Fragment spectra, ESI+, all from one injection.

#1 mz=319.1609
60.056:17 70.066:59[C4H8N+] 72.081:5[C4H10N+] 98.060:5[C5H8NO+] 112.087:7[C5H10N3+] 114.103:5[C5H12N3+] 116.071:33[C5H10NO2+] 144.066:8[C6H10NO3+] 158.093:11[C6H12N3O2+] 175.119:26[C6H15N4O2+] 186.087:12[C7H12N3O3+] 204.098:52[C7H14N3O4+] 229.118:10[C10H17N2O4+] 256.129:12[C11H18N3O4+] 274.140:12[C11H20N3O5+] 301.151:48[C12H21N4O5+] 302.135:6[C12H20N3O6+] 319.161:100[precursor]
Ion formula C12H23N4O6+; adduct and structure open. (p = 0.99). Eluted at 16 s.

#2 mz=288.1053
70.066:9[C4H8N+] 72.081:4 86.097:4[C5H12N+] 108.044:7[C6H6NO+] 109.026:8[C4H6NaO2+] 126.053:36[C4H9NNaO2+] 143.031:74[C4H8NaO4+] 168.063:100[C6H11NNaO3+] 220.783:4 252.084:37 270.095:11[C10H17NNaO6+] 288.106:72[precursor]
Ion C10H19NNaO7+, likely [M+Na]+ of C10H19NO7; structure open. (p = 0.97). Eluted at 16 s.
Ranked candidates for C10H19NO7 [M+Na]+: O=CC(NCCCC(=O)O)C(O)C(O)C(O)CO (in silico) 0.11; COC(=O)C(C)NC(C=O)C(O)C(O)C(O)CO (in silico) 0.04; other 0.85

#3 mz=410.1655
81.034:17[C5H5O+] 86.061:32[C4H8NO+] 87.044:26[C4H7O2+] 97.029:32[C5H5O2+] 98.060:26[C5H8NO+] 99.045:18[C5H7O2+] 116.070:16[C5H10NO2+] 117.055:15[C5H9O3+] 159.089:14 182.081:26[C9H12NO3+] 212.092:19[C10H14NO4+] 230.102:54[C10H16NO5+] 231.110:26 247.105:14 248.113:39[C10H18NO6+] 272.112:21 374.144:42[C16H24NO9+] 392.155:100[C16H26NO10+]
Ion formula C16H28NO11+; adduct and structure open. (p = 0.92). Eluted at 22 s.

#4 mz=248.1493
69.071:3 85.029:5[C4H5O2+] 86.061:4[C4H8NO+] 86.097:28[C5H12N+] 87.044:5[C4H7O2+] 88.113:3 97.029:6[C5H5O2+] 98.061:8[C5H8NO+] 98.097:22[C6H12N+] 116.071:3 127.039:5[C6H7O3+] 182.081:3 202.107:3 212.128:3 230.101:4 230.139:100[C11H20NO4+]
Ion C11H22NO5+, likely [M+H]+ of C11H21NO5; structure open. (p = 0.95). Eluted at 23 s.
Ranked candidates for C11H21NO5 [M+H]+: OCC1OC(O)(CN2CCCCC2)C(O)C1O 0.12; 2-(hydroxymethyl)-6-piperidin-1-yloxane-3,4,5-triol, OCC1OC(N2CCCCC2)C(O)C(O)C1O 0.05; other 0.83

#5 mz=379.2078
70.066:4[C4H8N+] 72.081:38[C4H10N+] 85.029:4 86.097:12[C5H12N+] 97.028:4 114.092:100[C6H12NO+] 118.086:3 144.080:4[C10H10N+] 150.092:7[C9H12NO+] 150.959:4 213.160:4[C11H21N2O2+] 216.123:7[C10H18NO4+] 217.155:9[C10H21N2O3+] 259.165:22[C12H23N2O4+] 295.167:5[C15H23N2O4+]
Ion C16H31N2O8+, likely [M+H]+ of C16H30N2O8; structure open. (p = 0.97). Eluted at 74 s.

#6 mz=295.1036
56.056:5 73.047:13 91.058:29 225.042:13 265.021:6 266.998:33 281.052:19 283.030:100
Unassigned. Eluted at 104 s.

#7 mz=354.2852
57.034:7[C3H5O+] 59.050:100[C3H7O+] 67.063:5 68.073:5 74.097:9 100.874:4 117.091:31[C6H13O2+] 180.134:5 209.094:5 220.252:19 303.329:5
Ion C17H40NO6+, likely [M+NH4]+ of C17H36O6; structure open. (p = 0.92). Eluted at 164 s.
Ranked candidates for C17H36O6 [M+NH4]+: CCOCC(C)OCC(C)OCC(C)OCC(C)OCC(C)O 0.46; CCOC(C)COC(C)COC(C)COC(C)COC(C)CO 0.29; other 0.25

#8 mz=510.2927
70.066:100[C4H8N+] 86.097:11[C5H12N+] 127.087:25[C6H11N2O+] 148.091:6 155.082:19[C7H11N2O2+] 225.124:7[C11H17N2O3+] 229.154:31 277.276:6 286.178:9 368.797:6
Ion C24H40N5O7+, likely [M+H]+ of C24H39N5O7; structure open. Likely class: Polypeptides. (p = 0.98). Eluted at 183 s.

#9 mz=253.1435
55.055:5[C4H7+] 71.050:29[C4H7O+] 83.050:10[C5H7O+] 101.060:7[C5H9O2+] 107.086:62[C8H11+] 119.071:6[C5H11O3+] 119.086:26[C9H11+] 135.080:100[C9H11O+] 197.117:4[C11H17O3+]
Ion C14H21O4+, likely [M+H]+ of C14H20O4; structure open. Likely class: Benzene and substituted derivatives. (p = 0.93). Eluted at 205 s.
Ranked candidates for C14H20O4 [M+H]+: Cc1ccc(C2OCC(CO)(CO)CO2)cc1C 0.40; other 0.60

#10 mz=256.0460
142.140:3 167.994:100[C7H6NS2+] 187.046:3 208.023:3 220.025:29[C11H10NS2+] 238.036:22[C11H12NOS2+] 256.045:9[precursor]
Ion C11H14NO2S2+, likely [M+H]+ of C11H13NO2S2; structure open. (p = 0.97). Eluted at 214 s.
Ranked candidates for C11H13NO2S2 [M+H]+: CC(O)(CO)CSc1nc2ccccc2s1 (in silico) 0.15; CC(CO)(CO)N=c1ssc2ccccc12 0.14; CC(CO)(CO)n1sc2ccccc2c1=S 0.09; other 0.62

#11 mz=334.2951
70.065:12[C4H8N+] 71.012:6[C3H3O2+] 85.102:5[C6H13+] 88.076:12[C4H10NO+] 132.102:11[C6H14NO2+] 146.117:7[C7H16NO2+] 228.233:33[C14H30NO+] 231.955:6 272.258:66[C16H34NO2+] 334.296:100[precursor]
Ion formula C18H40NO4+; adduct and structure open. (p = 0.97). Eluted at 217 s.

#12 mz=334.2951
56.050:4[C3H6N+] 57.070:3[C4H9+] 58.066:11[C3H8N+] 69.078:3 71.086:3[C5H11+] 74.061:4[C3H8NO+] 85.102:3[C6H13+] 86.061:6[C4H8NO+] 88.076:18[C4H10NO+] 104.071:3[C4H10NO2+] 132.102:7[C6H14NO2+] 166.108:5[C6H16NO4+] 168.080:3 242.248:50[C15H32NO+] 286.275:19[C17H36NO2+] 296.295:4 298.311:15 334.295:100[precursor]
Ion formula C18H40NO4+; adduct and structure open. (p = 0.98). Eluted at 255 s.
Ranked candidates for C18H40NO4 [M]+: CCCCCCCCCCCC[N+](CO)(CCO)CC(O)CO (in silico) 0.12; CCCCCCCCCCCC[N+](CCO)(CCO)CC(O)O (in silico) 0.04; other 0.84

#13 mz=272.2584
57.071:6[C4H9+] 86.060:12[C4H8NO+] 100.076:22[C5H10NO+] 186.884:5 254.248:100[C16H32NO+] 272.259:31[precursor]
Ion C16H34NO2+, likely [M+H]+ of C16H33NO2; structure open. (p = 0.81). Eluted at 257 s.
Ranked candidates for C16H33NO2 [M+H]+: CCCCCCCCCCCCN1CCOC(O)C1 (in silico) 0.11; other 0.89

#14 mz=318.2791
57.071:9[C4H9+] 67.055:3 70.066:4[C4H8N+] 71.050:13[C4H7O+] 71.086:10[C5H11+] 81.070:6[C6H9+] 83.086:4 88.076:10[C4H10NO+] 91.055:16[C7H7+] 95.086:8[C7H11+] 102.092:4[C5H12NO+] 109.101:6[C8H13+] 123.117:5[C9H15+] 136.112:7[C9H14N+] 141.127:3 183.174:100[C12H23O+] 256.263:32
Ion formula C21H36NO+; adduct and structure open. Likely class: Benzene and substituted derivatives. (p = 0.99). Eluted at 259 s.

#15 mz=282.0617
55.055:4 57.034:3 97.065:100[C6H9O+] 115.076:25[C6H11O2+] 167.994:23[C7H6NS2+] 222.040:5[C11H12NS2+] 224.020:15[C10H10NOS2+] 264.051:4 267.998:6
Ion C13H16NO2S2+, likely [M+H]+ of C13H15NO2S2; structure open. (p = 0.91). Eluted at 262 s.
Ranked candidates for C13H15NO2S2 [M+H]+: CC(=O)CC(O)CCSc1nc2ccccc2s1 (in silico) 0.07; CC(=O)CC(C)(O)CSc1nc2ccccc2s1 (in silico) 0.05; other 0.88

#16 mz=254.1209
50.896:4 61.011:20[C2H5S+] 69.070:4[C5H9+] 87.027:14[C4H7S+] 121.089:26[C8H11N+•] 132.081:6[C9H10N+] 133.032:100[C5H9O2S+] 134.096:9[C9H12N+] 135.117:4[C10H15+] 159.000:4 160.112:49[C11H14N+] 208.116:31[C12H18NS+] 223.083:9 233.739:4 254.121:10[precursor]
Ion C13H20NO2S+, likely [M+H]+ of C13H19NO2S; structure open. (p = 0.99). Eluted at 281 s.

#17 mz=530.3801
50.009:4 70.066:72[C4H8N+] 74.097:4[C4H12N+] 84.045:55[C4H6NO+] 102.055:95[C4H8NO2+] 115.087:100[C5H11N2O+] 116.071:86[C5H10NO2+] 133.097:66[C5H13N2O2+] 151.915:4 208.108:4[C10H14N3O2+] 217.852:29 226.118:8 244.129:6[C10H18N3O4+] 268.263:14 303.332:6 309.151:4 370.295:7[C21H40NO4+] 530.379:9[precursor]
Ion C27H52N3O7+, likely [M+H]+ of C27H51N3O7; structure open. Likely class: Polypeptides. (p = 0.96). Eluted at 284 s.
Ranked candidates for C27H51N3O7 [M+H]+: CCCCCCCCCCCCCCC(O)CC(=O)NC(CCC(=O)O)C(=O)NC(CCCN)C(=O)O (in silico) 0.23; other 0.77

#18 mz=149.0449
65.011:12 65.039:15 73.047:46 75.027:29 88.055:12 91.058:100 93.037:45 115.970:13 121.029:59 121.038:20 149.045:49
No confident match or formula. Eluted at 289 s.

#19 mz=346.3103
55.055:5[C4H7+] 57.070:10[C4H9+] 69.071:5[C5H9+] 71.050:15[C4H7O+] 71.086:8[C5H11+] 81.070:6[C6H9+] 91.055:16[C7H7+] 95.086:8[C7H11+] 109.101:6[C8H13+] 136.113:7[C9H14N+] 211.206:100[C14H27O+] 335.937:4 346.312:9[precursor]
Ion C23H40NO+, likely [M]+ of C23H40NO; structure open. Likely class: Benzene and substituted derivatives. (p = 0.95). Eluted at 290 s.
Ranked candidates for C23H40NO [M]+: CCCCCCCCCCC(=O)CCC[N+](C)(C)Cc1ccccc1 (in silico) 0.17; other 0.83

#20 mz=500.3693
70.066:71[C4H8N+] 75.909:4 84.045:42[C4H6NO+] 93.074:4 102.055:87[C4H8NO2+] 115.087:100[C5H11N2O+] 116.071:77[C5H10NO2+] 133.097:58[C5H13N2O2+] 174.056:4[C10H8NO2+] 226.118:12[C10H16N3O3+] 303.323:11 500.368:8[precursor]
Ion C26H50N3O6+, likely [M+H]+ of C26H49N3O6; structure open. (p = 0.98). Eluted at 291 s.
Ranked candidates for C26H49N3O6 [M+H]+: CCCCCCCCCCCCCCCC(=O)NC(CCC(=O)O)C(=O)NC(CCCN)C(=O)O (in silico) 0.17; other 0.83

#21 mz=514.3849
70.066:64[C4H8N+] 84.045:45[C4H6NO+] 102.055:75[C4H8NO2+] 115.087:100[C5H11N2O+] 116.071:69[C5H10NO2+] 133.097:65[C5H13N2O2+] 226.118:9[C10H16N3O3+] 244.128:7 303.332:9 382.293:4 514.383:6[precursor]
Ion C27H52N3O6+, likely [M+H]+ of C27H51N3O6; structure open. (p = 0.99). Eluted at 302 s.
Ranked candidates for C27H51N3O6 [M+H]+: CCCCCCCCCCCCCCCCC(=O)NC(CCC(=O)O)C(=O)NC(CCCN)C(=O)O (in silico) 0.12; CCC(C)CCCCCCCCCCCCC(=O)NC(CCC(=O)O)C(=O)NC(CCCN)C(=O)O (in silico) 0.04; CC(C)CCCCCCCCCCCCCC(=O)NC(CCC(=O)O)C(=O)NC(CCCN)C(=O)O (in silico) 0.03; other 0.81

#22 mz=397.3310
55.055:23[C4H7+] 57.071:88[C4H9+] 67.055:62[C5H7+] 69.071:40[C5H9+] 71.086:32[C5H11+] 79.055:23[C6H7+] 81.070:100[C6H9+] 83.086:42[C6H11+] 93.070:44[C7H9+] 95.086:95[C7H11+] 97.102:22[C7H13+] 107.086:39[C8H11+] 109.101:47[C8H13+] 121.101:47[C9H13+] 135.117:32[C10H15+] 149.133:22[C11H17+] 361.310:52[C24H41O2+] 379.321:29[C24H43O3+]
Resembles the [M+H]+ spectrum of FA 22:1 (m/z 339.3258); the precursor differs by +C2H2O2. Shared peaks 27, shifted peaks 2. Ion C24H45O4+, neutral C24H44O4. The formula is firmer than the structure. Eluted at 304 s.

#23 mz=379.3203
55.055:25[C4H7+] 57.071:91[C4H9+] 67.055:70[C5H7+] 69.071:44[C5H9+] 71.086:30[C5H11+] 79.055:29[C6H7+] 81.070:100[C6H9+] 83.086:39[C6H11+] 93.070:56[C7H9+] 95.086:92[C7H11+] 97.102:21[C7H13+] 107.086:45[C8H11+] 109.101:46[C8H13+] 121.101:55[C9H13+] 135.117:34[C10H15+] 149.132:28[C11H17+] 361.310:58 379.320:26[precursor]
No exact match. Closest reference: MG 16:1 ([M+H-H2O]+ 311.2581), shifted by +68.0626 (+C5H8). (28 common, 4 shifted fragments) Ion formula C24H43O3+. The formula is firmer than the structure. Possibly an in-source product of scan 22. Eluted at 305 s.

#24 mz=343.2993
55.055:18[C4H7+] 57.071:17[C4H9+] 67.055:23[C5H7+] 69.070:18[C5H9+] 81.071:24[C6H9+] 91.055:15[C7H7+] 95.086:19[C7H11+] 105.070:51[C8H9+] 107.086:15[C8H11+] 119.086:35[C9H11+] 129.070:66[C10H9+] 131.086:26[C10H11+] 133.101:18[C10H13+] 143.086:48[C11H11+] 145.101:22[C11H13+] 157.102:20[C12H13+] 185.133:100[C14H17+] 343.300:68[precursor]
Ion formula probably C24H39O+. (p = 0.68). Eluted at 305 s.

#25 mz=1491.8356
115.087:100[C5H11N2O+] 124.112:20[C8H14N+] 136.076:51[C8H10NO+] 198.124:22[C9H16N3O2+] 226.119:85[C10H16N3O3+] 243.113:15[C14H15N2O2+] 247.108:15[C13H15N2O3+] 249.160:34[C14H21N2O2+] 389.184:27 620.308:16 994.491:17 995.480:31 1109.573:23 1145.671:15 1393.764:35 1464.834:43 1474.826:42 1475.819:15[C74H113N11O20+•]
Ion C74H115N12O20+, likely [M+H]+ of C74H114N12O20; structure open. Likely class: Peptidomimetics. (p = 0.92). Eluted at 306 s.
Ranked candidates for C74H114N12O20 [M+H]+: Plipastatin B 1, CCCCCCCCCCCCCC(O)CC(=O)NC(CCC(=O)O)C(=O)NC(CCCN)C(=O)NC1Cc2ccc(cc2)OC(=O)C(C(C)CC)NC(=O)C(Cc2ccc(O)cc2)NC(=O)C(CCC(N)=O)NC(=O)C2CCCN2C(=O)C(C(C)C)NC(=O)C(CCC(=O)O)NC(=O)C(C(C)O)NC1=O 0.46; SNA-60-367-8, CCCCCCCCCCCCCCC(O)CC(=O)NC(CCC(=O)O)C(=O)NC(CCCN)C(=O)NC1Cc2ccc(cc2)OC(=O)C(C(C)C)NC(=O)C(Cc2ccc(O)cc2)NC(=O)C(CCC(N)=O)NC(=O)C2CCCN2C(=O)C(C(C)C)NC(=O)C(CCC(=O)O)NC(=O)C(C(C)O)NC1=O 0.15; other 0.39

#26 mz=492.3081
58.066:100[C3H8N+] 74.097:6[C4H12N+] 76.076:5[C3H10NO+] 95.086:4 337.274:13[C21H37O3+]
Ion C24H47NO7P+, likely [M+H]+ of C24H46NO7P; structure open. Likely class: Glycerophospholipids. (p = 0.94). Eluted at 326 s.
Ranked candidates for C24H46NO7P [M+H]+: CCCCCC=CCC=CCCCCCCCC(=O)OCC(O)COP(=O)(O)OCCNC (in silico) 0.16; CCCCCC=CCC=CCCCCCCCC(=O)OC(CO)COP(=O)(O)OCCNC (in silico) 0.06; other 0.78

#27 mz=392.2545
57.071:100[C4H9+] 74.097:4 111.044:6[C6H7O2+] 207.113:23[C11H15N2O2+] 220.766:7 220.791:8 224.139:15[C11H18N3O2+] 242.816:3 259.772:4 308.157:5 308.196:70[C16H26N3O3+] 374.244:33[C21H32N3O3+] 392.257:8[precursor]
Ion formula probably C21H34N3O4+. (p = 0.75). Eluted at 329 s.

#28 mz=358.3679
57.070:4[C4H9+] 70.066:5[C4H8N+] 74.097:3[C4H12N+] 88.076:13[C4H10NO+] 102.091:3[C5H12NO+] 106.086:10[C4H12NO2+] 128.053:3 155.117:3 201.256:3 221.013:2 221.271:7 321.393:3 340.358:8[C22H46NO+] 358.368:100[precursor]
Ion formula C22H48NO2+; adduct and structure open. (p = 1.00). Eluted at 330 s.
Ranked candidates for C22H47NO2 [M+H]+: Stearyldiethanolamine, CCCCCCCCCCCCCCCCCCN(CCO)CCO 0.18; other 0.82

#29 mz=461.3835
57.071:38[C4H9+] 67.055:56[C5H7+] 69.071:36[C5H9+] 71.086:38[C5H11+] 79.055:22[C6H7+] 81.070:88[C6H9+] 83.086:38[C6H11+] 85.102:25[C6H13+] 93.070:41[C7H9+] 95.086:100[C7H11+] 97.102:21[C7H13+] 107.086:35[C8H11+] 109.102:40[C8H13+] 121.101:51[C9H13+] 135.117:32[C10H15+] 149.132:23[C11H17+] 389.341:71[C26H45O2+] 407.352:36[C26H47O3+]
Ion C26H53O6+, likely [M+H]+ of C26H52O6; structure open. (p = 0.95). Eluted at 331 s.
Ranked candidates for C26H52O6 [M+H]+: CCCCCCCCCC(O)C(O)CCC(O)C(O)CCCCCCCCCCC(=O)O (in silico) 0.09; 2,16,17,21-tetrahydroxyhexacosanoic acid, CCCCCC(O)CCCC(O)C(O)CCCCCCCCCCCCCC(O)C(=O)O 0.05; other 0.86

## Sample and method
Organisms in the study include: Botrytis cinerea, Bacillus subtilis
Mass spectrometer: Q Exactive HF
Method: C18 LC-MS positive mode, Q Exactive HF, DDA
Data set: Botrytis-Bacillus - Interaction
